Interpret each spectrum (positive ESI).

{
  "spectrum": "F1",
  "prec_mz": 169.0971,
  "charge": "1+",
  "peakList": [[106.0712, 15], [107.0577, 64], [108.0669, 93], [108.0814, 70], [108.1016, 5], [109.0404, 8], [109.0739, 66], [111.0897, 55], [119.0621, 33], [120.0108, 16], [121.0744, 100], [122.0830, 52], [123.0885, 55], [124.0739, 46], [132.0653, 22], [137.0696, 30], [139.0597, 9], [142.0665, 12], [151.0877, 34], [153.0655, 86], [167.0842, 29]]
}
Ion C8H13N2O2+, likely [M+H]+ of C8H12N2O2; structure open. Estimated probability 0.91. Retention 193 s.
Fragment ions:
- 153.0655 C7H9N2O2+ loss of CH4
- 151.0877 C8H11N2O+ loss of H2O
- 137.0696 C7H9N2O+ loss of CH4O
- 124.0739 C7H10NO+ loss of CH3NO
- 121.0744 C7H9N2+ loss of CH4O2
- 111.0897 C6H11N2+ loss of C2H2O2
- 109.0404 C5H5N2O+ loss of C3H8O
- 108.0814 C7H10N+ loss of CH3NO2

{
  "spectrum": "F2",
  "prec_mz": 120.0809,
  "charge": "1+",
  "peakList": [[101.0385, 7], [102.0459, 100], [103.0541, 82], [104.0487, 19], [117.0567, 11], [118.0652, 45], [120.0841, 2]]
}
Ion formula C8H10N+; adduct and structure open. Estimated probability 1.00. Retention 194 s.
Fragment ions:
- 103.0541 C8H7+ loss of NH3

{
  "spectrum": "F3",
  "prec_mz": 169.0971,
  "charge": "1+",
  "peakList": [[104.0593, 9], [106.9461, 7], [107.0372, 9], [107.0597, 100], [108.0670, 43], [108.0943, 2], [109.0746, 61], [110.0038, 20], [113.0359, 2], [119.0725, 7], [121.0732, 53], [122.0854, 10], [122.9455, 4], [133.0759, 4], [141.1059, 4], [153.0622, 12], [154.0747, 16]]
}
Ion C8H13N2O2+, likely [M+H]+ of C8H12N2O2; structure open. Estimated probability 0.91. Retention 218 s.
Fragment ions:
- 109.0746 C6H9N2+ loss of C2H4O2
- 107.0597 C6H7N2+ loss of C2H6O2

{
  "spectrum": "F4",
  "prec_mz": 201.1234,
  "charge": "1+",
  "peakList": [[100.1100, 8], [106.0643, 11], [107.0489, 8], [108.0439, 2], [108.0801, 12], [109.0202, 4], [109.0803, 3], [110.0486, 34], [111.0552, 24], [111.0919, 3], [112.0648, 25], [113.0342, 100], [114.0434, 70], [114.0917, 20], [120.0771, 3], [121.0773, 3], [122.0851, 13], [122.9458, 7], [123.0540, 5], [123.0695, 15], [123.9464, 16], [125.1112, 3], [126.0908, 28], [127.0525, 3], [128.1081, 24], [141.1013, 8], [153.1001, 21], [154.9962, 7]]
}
Ion formula C9H17N2O3+; adduct and structure open. Estimated probability 0.94. Retention 238 s.
Fragment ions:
- 141.1013 C7H13N2O+ loss of C2H4O2
- 128.1081 C7H14NO+ loss of C2H3NO2
- 126.0908 C7H12NO+ loss of C2H5NO2
- 123.0540 C6H7N2O+ loss of C3H10O2
- 114.0917 C6H12NO+ loss of C3H5NO2
- 113.0342 C4H5N2O2+ loss of C5H12O
- 111.0552 C5H7N2O+ loss of C4H10O2
- 108.0801 C7H10N+ loss of C2H7NO3
- 107.0489 C7H7O+ loss of C2H10N2O2
- 106.0643 C7H8N+ loss of C2H9NO3

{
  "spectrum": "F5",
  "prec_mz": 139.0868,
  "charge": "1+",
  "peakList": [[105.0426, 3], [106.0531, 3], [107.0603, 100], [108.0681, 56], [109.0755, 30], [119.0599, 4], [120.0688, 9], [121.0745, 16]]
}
Ion C7H11N2O+, likely [M+H]+ of C7H10N2O; structure open. Estimated probability 0.98. Retention 257 s.
Fragment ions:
- 121.0745 C7H9N2+ loss of H2O
- 109.0755 C6H9N2+ loss of CH2O
- 107.0603 C6H7N2+ loss of CH4O
Chance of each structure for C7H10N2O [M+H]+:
- 2-(3-methylpyrazin-2-yl)ethanol, Cc1nccnc1CCO, p=9%
- 4-(1H-imidazol-5-yl)but-3-en-1-ol, OCCC=Cc1cnc[nH]1, p=4%
- 2-pyrazin-2-ylpropan-1-ol, CC(CO)c1cnccn1, p=4%
- none of these, p=83%

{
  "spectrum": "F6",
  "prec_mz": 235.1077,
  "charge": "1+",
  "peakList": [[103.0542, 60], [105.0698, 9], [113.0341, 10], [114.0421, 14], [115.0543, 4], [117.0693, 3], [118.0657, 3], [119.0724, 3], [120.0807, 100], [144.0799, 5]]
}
Ion C12H15N2O3+, likely [M+H]+ of C12H14N2O3; structure open. Class: Carboxylic acids and derivatives. Estimated probability 0.99. Retention 338 s.
Fragment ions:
- 144.0799 C10H10N+ loss of C2H5NO3
- 120.0807 C8H10N+
- 115.0543 C9H7+
- 113.0341 C4H5N2O2+
- 105.0698 C8H9+
- 103.0542 C8H7+
Chance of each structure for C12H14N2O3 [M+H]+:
- CYCLO(-PHE-SER), O=C1NC(Cc2ccccc2)C(=O)NC1CO, p=43%
- 6-benzyl-3-hydroxy-3-methylpiperazine-2,5-dione, CC1(O)NC(=O)C(Cc2ccccc2)NC1=O, p=6%
- NC(CO)C1=NC(Cc2ccccc2)C(=O)O1 (in silico), p=3%
- none of these, p=48%

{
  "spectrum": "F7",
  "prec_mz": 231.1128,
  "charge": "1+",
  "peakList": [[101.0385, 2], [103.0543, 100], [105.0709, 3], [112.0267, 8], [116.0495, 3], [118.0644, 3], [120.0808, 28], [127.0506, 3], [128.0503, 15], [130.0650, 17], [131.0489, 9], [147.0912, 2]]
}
Ion C13H15N2O2+, likely [M+H]+ of C13H14N2O2; structure open. Estimated probability 0.95. Retention 519 s.
Fragment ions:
- 131.0489 C9H7O+
- 130.0650 C9H8N+
- 128.0503 C9H6N+
- 120.0808 C8H10N+
- 103.0543 C8H7+

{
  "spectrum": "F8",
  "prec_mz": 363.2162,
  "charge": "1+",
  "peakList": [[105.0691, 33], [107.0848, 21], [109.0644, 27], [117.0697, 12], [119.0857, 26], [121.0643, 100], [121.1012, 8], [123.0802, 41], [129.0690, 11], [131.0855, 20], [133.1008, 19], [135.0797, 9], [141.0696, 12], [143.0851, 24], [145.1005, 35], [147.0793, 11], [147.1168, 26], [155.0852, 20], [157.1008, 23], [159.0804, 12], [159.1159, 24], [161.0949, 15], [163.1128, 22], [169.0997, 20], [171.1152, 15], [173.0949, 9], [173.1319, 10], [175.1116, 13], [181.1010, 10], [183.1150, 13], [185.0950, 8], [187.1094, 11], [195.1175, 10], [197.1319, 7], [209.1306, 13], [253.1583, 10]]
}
Formula C21H30O5, ion [M+H]+. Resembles Hydrocortisone (CC12CCC(=O)C=C1CCC1C2C(O)CC2(C)C1CCC2(O)C(=O)CO) but not peak for peak; possibly an isomer. (Lipids and lipid-like molecules > Steroids and steroid derivatives). Retention 565 s.
Fragment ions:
- 253.1583 C18H21O+
- 197.1319 C15H17+
- 195.1175 C15H15+
- 187.1094 C13H15O+
- 185.0950 C13H13O+
- 183.1150 C14H15+
- 181.1010 C14H13+
- 175.1116 C12H15O+
- 173.0949 C12H13O+
- 171.1152 C13H15+
- 169.0997 C13H13+
- 163.1128 C11H15O+
- 161.0949 C11H13O+
- 159.1159 C12H15+
- 157.1008 C12H13+
- 155.0852 C12H11+
- 147.1168 C11H15+
- 145.1005 C11H13+
- 143.0851 C11H11+
- 141.0696 C11H9+
- 135.0797 C9H11O+
- 133.1008 C10H13+
- 131.0855 C10H11+
- 129.0690 C10H9+
- 123.0802 C8H11O+
- 121.1012 C9H13+
- 121.0643 C8H9O+
- 119.0857 C9H11+
- 117.0697 C9H9+
- 109.0644 C7H9O+
- 107.0848 C8H11+
- 105.0691 C8H9+

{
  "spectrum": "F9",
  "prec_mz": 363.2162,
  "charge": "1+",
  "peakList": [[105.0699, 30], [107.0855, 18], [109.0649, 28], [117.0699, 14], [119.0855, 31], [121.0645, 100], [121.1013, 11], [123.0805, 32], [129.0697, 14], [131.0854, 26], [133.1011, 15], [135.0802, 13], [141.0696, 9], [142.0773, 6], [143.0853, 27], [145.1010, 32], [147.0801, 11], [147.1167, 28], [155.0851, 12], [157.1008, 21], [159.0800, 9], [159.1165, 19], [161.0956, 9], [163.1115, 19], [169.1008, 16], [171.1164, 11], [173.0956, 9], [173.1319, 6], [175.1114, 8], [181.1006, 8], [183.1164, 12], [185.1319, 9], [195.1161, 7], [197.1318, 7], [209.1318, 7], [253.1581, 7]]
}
Hydrocortisone, C21H30O5, [M+H]+, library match (level 2). SMILES CC12CCC(=O)C=C1CCC1C2C(O)CC2(C)C1CCC2(O)C(=O)CO. (Steroids and steroid derivatives). Retention 596 s.
Fragment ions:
- 253.1581 C18H21O+
- 197.1318 C15H17+
- 195.1161 C15H15+
- 185.1319 C14H17+
- 183.1164 C14H15+
- 181.1006 C14H13+
- 175.1114 C12H15O+
- 173.1319 C13H17+
- 173.0956 C12H13O+
- 171.1164 C13H15+
- 169.1008 C13H13+
- 163.1115 C11H15O+
- 161.0956 C11H13O+
- 159.1165 C12H15+
- 159.0800 C11H11O+
- 157.1008 C12H13+
- 155.0851 C12H11+
- 147.1167 C11H15+
- 147.0801 C10H11O+
- 145.1010 C11H13+
- 143.0853 C11H11+
- 141.0696 C11H9+
- 135.0802 C9H11O+
- 133.1011 C10H13+
- 131.0854 C10H11+
- 129.0697 C10H9+
- 123.0805 C8H11O+
- 121.0645 C8H9O+
- 119.0855 C9H11+
- 117.0699 C9H9+
- 109.0649 C7H9O+
- 107.0855 C8H11+
- 105.0699 C8H9+

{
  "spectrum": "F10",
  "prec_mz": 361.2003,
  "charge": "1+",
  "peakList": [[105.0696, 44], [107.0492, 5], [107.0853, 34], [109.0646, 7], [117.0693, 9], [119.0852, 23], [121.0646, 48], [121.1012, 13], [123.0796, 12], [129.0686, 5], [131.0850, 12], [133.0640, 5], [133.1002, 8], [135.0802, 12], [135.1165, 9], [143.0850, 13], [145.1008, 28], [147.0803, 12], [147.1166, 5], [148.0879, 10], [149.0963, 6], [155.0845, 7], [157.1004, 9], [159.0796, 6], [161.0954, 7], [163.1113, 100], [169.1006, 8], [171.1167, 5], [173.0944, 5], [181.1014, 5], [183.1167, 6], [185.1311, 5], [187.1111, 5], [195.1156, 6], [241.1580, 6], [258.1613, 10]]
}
Ion C21H29O5+, likely [M+H]+ of C21H28O5; structure open. Class: Steroids and steroid derivatives. Estimated probability 0.88. Retention 608 s.
Fragment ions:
- 241.1580 C17H21O+
- 195.1156 C15H15+
- 187.1111 C13H15O+
- 185.1311 C14H17+
- 183.1167 C14H15+
- 181.1014 C14H13+
- 173.0944 C12H13O+
- 171.1167 C13H15+
- 169.1006 C13H13+
- 163.1113 C11H15O+
- 161.0954 C11H13O+
- 159.0796 C11H11O+
- 157.1004 C12H13+
- 155.0845 C12H11+
- 149.0963 C10H13O+
- 147.1166 C11H15+
- 147.0803 C10H11O+
- 145.1008 C11H13+
- 143.0850 C11H11+
- 135.1165 C10H15+
- 135.0802 C9H11O+
- 133.1002 C10H13+
- 133.0640 C9H9O+
- 131.0850 C10H11+
- 129.0686 C10H9+
- 123.0796 C8H11O+
- 121.1012 C9H13+
- 121.0646 C8H9O+
- 119.0852 C9H11+
- 117.0693 C9H9+
- 109.0646 C7H9O+
- 107.0853 C8H11+
- 107.0492 C7H7O+
- 105.0696 C8H9+
Chance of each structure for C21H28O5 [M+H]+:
- UNII-ESG3A6MQJ0, CC12C=CC(=O)CC1CCC1C2C(=O)CC2(C)C1CCC2(O)C(=O)CO, p=18%
- COC1(C(=O)CO)CCC2C3CCC4=CC(=O)CCC4(C)C3C(=O)CC21, p=4%
- 11beta,20-Dihydroxy-3-oxopregn-4-en-21-oic acid, CC12CCC(=O)C=C1CCC1C3CCC(C(=O)CC(=O)O)C3CC(O)C12, p=4%
- CC12CCC(=O)C=C1CCC1C2=CCC2(C)C(C(=O)C(O)(O)O)CCC12, p=3%
- none of these, p=71%

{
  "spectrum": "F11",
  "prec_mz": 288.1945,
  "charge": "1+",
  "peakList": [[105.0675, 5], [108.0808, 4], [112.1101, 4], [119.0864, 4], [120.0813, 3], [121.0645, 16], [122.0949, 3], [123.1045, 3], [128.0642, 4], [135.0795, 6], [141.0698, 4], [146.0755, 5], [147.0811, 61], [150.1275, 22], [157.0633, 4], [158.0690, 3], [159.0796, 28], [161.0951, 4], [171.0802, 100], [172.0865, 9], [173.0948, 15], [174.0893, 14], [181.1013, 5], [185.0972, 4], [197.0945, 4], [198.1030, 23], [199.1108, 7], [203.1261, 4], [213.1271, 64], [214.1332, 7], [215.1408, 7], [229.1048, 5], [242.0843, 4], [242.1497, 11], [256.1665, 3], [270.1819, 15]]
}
Ion formula C18H26NO2+; adduct and structure open. Class: Morphinans. Estimated probability 1.00. Retention 621 s.
Fragment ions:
- 270.1819 C18H24NO+ loss of H2O
- 215.1408 C15H19O+ loss of C3H7NO
- 213.1271 C15H17O+ loss of C3H9NO
- 199.1108 C14H15O+ loss of C4H11NO
- 185.0972 C13H13O+
- 174.0893 C11H12NO+
- 173.0948 C12H13O+
- 171.0802 C12H11O+
- 159.0796 C11H11O+
- 150.1275 C10H16N+
- 147.0811 C10H11O+
- 135.0795 C9H11O+
- 121.0645 C8H9O+

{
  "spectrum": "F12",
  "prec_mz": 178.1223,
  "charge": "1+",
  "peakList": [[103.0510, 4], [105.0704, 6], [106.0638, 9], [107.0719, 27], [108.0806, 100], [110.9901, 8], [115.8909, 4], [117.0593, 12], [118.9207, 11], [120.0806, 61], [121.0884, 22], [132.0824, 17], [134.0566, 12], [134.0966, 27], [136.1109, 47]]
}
Ion C11H16NO+, likely [M+H]+ of C11H15NO; structure open. Estimated probability 0.99. Retention 672 s.
Fragment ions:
- 136.1109 C9H14N+ loss of C2H2O
- 134.0966 C9H12N+ loss of C2H4O
- 120.0806 C8H10N+ loss of C3H6O
- 108.0806 C7H10N+ loss of C4H6O
- 106.0638 C7H8N+ loss of C4H8O
- 105.0704 C8H9+ loss of C3H7NO

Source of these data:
Organism listed for the study: Environmental
Mass spectrometer: Agilent 6545 LC/Q-TOF
Study design: Ex vivo communities derived from human microbiome samples were incubated with a range of drugs to study microbial drug metabolism. Runs cover drug incubations in several donor communities and in GAM medium with each drug.
Medium: GAM medium
Treatment: Hydrocortisone
Study: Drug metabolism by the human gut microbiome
